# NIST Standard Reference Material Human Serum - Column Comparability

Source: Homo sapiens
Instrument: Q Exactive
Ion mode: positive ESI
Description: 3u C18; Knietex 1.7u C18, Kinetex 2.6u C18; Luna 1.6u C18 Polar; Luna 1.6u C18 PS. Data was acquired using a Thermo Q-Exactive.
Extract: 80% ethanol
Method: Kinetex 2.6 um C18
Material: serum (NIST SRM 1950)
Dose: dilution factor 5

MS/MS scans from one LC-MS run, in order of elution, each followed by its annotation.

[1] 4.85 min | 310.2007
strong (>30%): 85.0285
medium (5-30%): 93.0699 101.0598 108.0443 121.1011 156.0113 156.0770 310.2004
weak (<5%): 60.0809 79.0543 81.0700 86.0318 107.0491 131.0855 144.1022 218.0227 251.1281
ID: Level 3: CAR 10:3 | C17H27NO4 | [M+H]+.
Fragment ions: 310.2004 precursor; 121.1011 C9H13+; 108.0443 C6H6NO+; 101.0598 C5H9O2+; 93.0699 C7H9+; 85.0285 C4H5O2+

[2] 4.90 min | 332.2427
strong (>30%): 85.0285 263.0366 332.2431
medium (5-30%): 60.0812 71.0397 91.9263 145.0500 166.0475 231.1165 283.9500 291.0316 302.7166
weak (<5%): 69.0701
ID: Level 3: CAR 10:0;O | C17H33NO5 | [M+H]+. The places of the oxygens and of any double bond are not determined.
Fragment ions: 332.2431 precursor; 145.0500 C6H9O4+; 85.0285 C4H5O2+; 69.0701 C5H9+; 60.0812 C3H10N+

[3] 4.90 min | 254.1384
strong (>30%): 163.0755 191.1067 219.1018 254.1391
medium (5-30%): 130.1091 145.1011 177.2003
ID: Best structure, with high confidence: Ibuprofen carboxy acid, CC(Cc1ccc(C(C)C(=O)O)cc1)C(=O)O (C13H16O4, [M+NH4]+). Class: Phenylpropanoic acids. Confidence 0.91.
Fragment ions: 254.1391 precursor; 219.1018 C13H15O3+ (loss of H2O + NH3); 191.1067 C12H15O2+ (loss of CH5NO2); 163.0755 C10H11O2+ (loss of C3H9NO2); 145.1011 C11H13+
Chance of each structure for C13H16O4 [M+NH4]+: 0.91 Ibuprofen carboxy acid, CC(Cc1ccc(C(C)C(=O)O)cc1)C(=O)O; 0.09 other

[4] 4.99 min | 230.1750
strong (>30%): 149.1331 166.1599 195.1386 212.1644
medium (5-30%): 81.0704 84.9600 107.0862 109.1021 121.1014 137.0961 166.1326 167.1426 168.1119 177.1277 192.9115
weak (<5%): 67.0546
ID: The ion is C12H24NO3+. Confidence 1.00.
Fragment ions: 212.1644 C12H22NO2+ (loss of H2O); 195.1386 C12H19O2+ (loss of H2O + NH3); 177.1277 C12H17O+ (loss of 2 H2O + NH3); 167.1426 C11H19O+ (loss of CH5NO2); 166.1599 C11H20N+ (loss of CH2O2 + H2O); 149.1331 C11H17+ (loss of CH7NO3); 137.0961 C9H13O+ (loss of C3H11NO2); 121.1014 C9H13+; 109.1021 C8H13+; 107.0862 C8H11+; 81.0704 C6H9+; 67.0546 C5H7+

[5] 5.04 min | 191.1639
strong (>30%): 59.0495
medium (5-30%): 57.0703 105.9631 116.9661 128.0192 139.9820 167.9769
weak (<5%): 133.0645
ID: Likely formula C10H22O3 ([M+H]+, ion C10H23O3+). Class: Organooxygen compounds. Confidence 0.99.
Fragment ions: 59.0495 C3H7O+; 57.0703 C4H9+
Chance of each structure for C10H22O3 [M+H]+: 0.21 1-(1-butoxypropan-2-yloxy)propan-2-ol, CCCCOCC(C)OCC(C)O; 0.05 3-(3-butoxypropoxy)propan-1-ol, CCCCOCCCOCCCO (in silico); 0.04 2-(2-butoxypropoxy)propan-1-ol, CCCCOC(C)COC(C)CO; 0.70 other

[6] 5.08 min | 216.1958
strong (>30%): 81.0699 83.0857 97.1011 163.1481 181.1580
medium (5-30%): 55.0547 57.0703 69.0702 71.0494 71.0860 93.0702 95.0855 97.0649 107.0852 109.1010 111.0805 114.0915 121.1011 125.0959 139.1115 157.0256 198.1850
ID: The ion is C12H26NO2+. Confidence 1.00.
Fragment ions: 198.1850 C12H24NO+ (loss of H2O); 181.1580 C12H21O+ (loss of H2O + NH3); 163.1481 C12H19+ (loss of 2 H2O + NH3); 139.1115 C9H15O+ (loss of C3H11NO); 121.1011 C9H13+ (loss of C3H13NO2); 114.0915 C6H12NO+; 111.0805 C7H11O+; 109.1010 C8H13+; 107.0852 C8H11+; 97.1011 C7H13+; 97.0649 C6H9O+; 95.0855 C7H11+; 93.0702 C7H9+; 83.0857 C6H11+; 81.0699 C6H9+; 71.0860 C5H11+; 71.0494 C4H7O+; 69.0702 C5H9+; 57.0703 C4H9+; 55.0547 C4H7+

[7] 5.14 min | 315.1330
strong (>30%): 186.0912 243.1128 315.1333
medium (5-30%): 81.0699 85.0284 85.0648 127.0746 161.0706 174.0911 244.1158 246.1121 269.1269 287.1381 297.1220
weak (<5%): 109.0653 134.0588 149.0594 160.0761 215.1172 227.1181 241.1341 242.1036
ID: The ion is C17H19N2O4+. Confidence 0.98.
Fragment ions: 315.1333 precursor; 287.1381 C16H19N2O3+ (loss of CO); 246.1121 C14H16NO3+ (loss of C3H3NO); 243.1128 C14H15N2O2+ (loss of C3H4O2); 241.1341 C15H17N2O+ (loss of C2H2O3); 227.1181 C14H15N2O+ (loss of C3H4O3); 215.1172 C13H15N2O+; 186.0912 C12H12NO+; 174.0911 C11H12NO+; 161.0706 C9H9N2O+; 160.0761 C10H10NO+; 149.0594 C9H9O2+; 127.0746 C7H11O2+; 85.0648 C5H9O+; 85.0284 C4H5O2+; 81.0699 C6H9+

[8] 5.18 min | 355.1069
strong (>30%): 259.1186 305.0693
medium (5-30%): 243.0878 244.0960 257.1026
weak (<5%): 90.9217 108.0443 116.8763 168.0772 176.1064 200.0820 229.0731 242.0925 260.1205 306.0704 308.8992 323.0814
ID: Likely formula C14H18N4O5S ([M+H]+, ion C14H19N4O5S+). Confidence 0.97.
Fragment ions: 323.0814 C13H15N4O4S+ (loss of CH4O); 305.0693 C13H13N4O3S+ (loss of CH6O2); 259.1186 C13H15N4O2+ (loss of CH4O3S); 257.1026 C13H13N4O2+ (loss of CH6O3S); 244.0960 C12H12N4O2+•; 243.0878 C12H11N4O2+; 200.0820 C11H10N3O+

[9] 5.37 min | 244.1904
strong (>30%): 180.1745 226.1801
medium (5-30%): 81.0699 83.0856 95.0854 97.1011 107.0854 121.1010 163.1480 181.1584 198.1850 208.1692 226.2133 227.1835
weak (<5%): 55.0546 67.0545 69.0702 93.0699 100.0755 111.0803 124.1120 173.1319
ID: Likely formula C13H25NO3 ([M+H]+, ion C13H26NO3+). Class: Fatty Acyls. Confidence 0.98.
Fragment ions: 226.1801 C13H24NO2+ (loss of H2O); 208.1692 C13H22NO+ (loss of 2 H2O); 198.1850 C12H24NO+ (loss of CH2O2); 181.1584 C12H21O+ (loss of CH5NO2); 180.1745 C12H22N+ (loss of CH2O2 + H2O); 173.1319 C13H17+ (loss of H9NO3); 163.1480 C12H19+ (loss of CH7NO3); 121.1010 C9H13+; 107.0854 C8H11+; 100.0755 C5H10NO+; 97.1011 C7H13+; 95.0854 C7H11+; 83.0856 C6H11+; 81.0699 C6H9+
Chance of each structure for C13H25NO3 [M+H]+: 0.21 13-amino-13-oxotridecanoic acid, NC(=O)CCCCCCCCCCCC(=O)O (in silico); 0.79 other

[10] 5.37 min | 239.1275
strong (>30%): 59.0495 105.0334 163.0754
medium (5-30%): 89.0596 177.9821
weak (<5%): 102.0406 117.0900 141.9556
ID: Likely formula C13H18O4 ([M+H]+, ion C13H19O4+). Confidence 0.98.
Fragment ions: 163.0754 C10H11O2+ (loss of C3H8O2); 117.0900 C6H13O2+; 105.0334 C7H5O+; 89.0596 C4H9O2+; 59.0495 C3H7O+
Chance of each structure for C13H18O4 [M+H]+: 0.14 2-[2-(2-methoxyethoxy)ethoxy]-1-phenylethanone, COCCOCCOCC(=O)c1ccccc1; 0.09 1-(2-hydroxypropoxy)propan-2-yl benzoate, CC(O)COCC(C)OC(=O)c1ccccc1; 0.77 other

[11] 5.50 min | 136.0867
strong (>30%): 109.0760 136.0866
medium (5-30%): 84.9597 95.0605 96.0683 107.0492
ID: The ion is C7H10N3+. Confidence 1.00.
Fragment ions: 136.0866 precursor; 109.0760 C6H9N2+ (loss of HCN); 95.0605 C5H7N2+ (loss of C2H3N)

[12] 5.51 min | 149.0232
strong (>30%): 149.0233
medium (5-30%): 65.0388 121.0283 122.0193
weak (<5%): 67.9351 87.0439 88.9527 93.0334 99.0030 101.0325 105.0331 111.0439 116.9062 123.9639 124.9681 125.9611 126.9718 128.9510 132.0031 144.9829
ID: The ion is C8H5O3+. Confidence 0.99.
Fragment ions: 149.0233 precursor; 121.0283 C7H5O2+ (loss of CO); 105.0331 C7H5O+ (loss of CO2); 93.0334 C6H5O+ (loss of C2O2); 65.0388 C5H5+ (loss of C3O3)
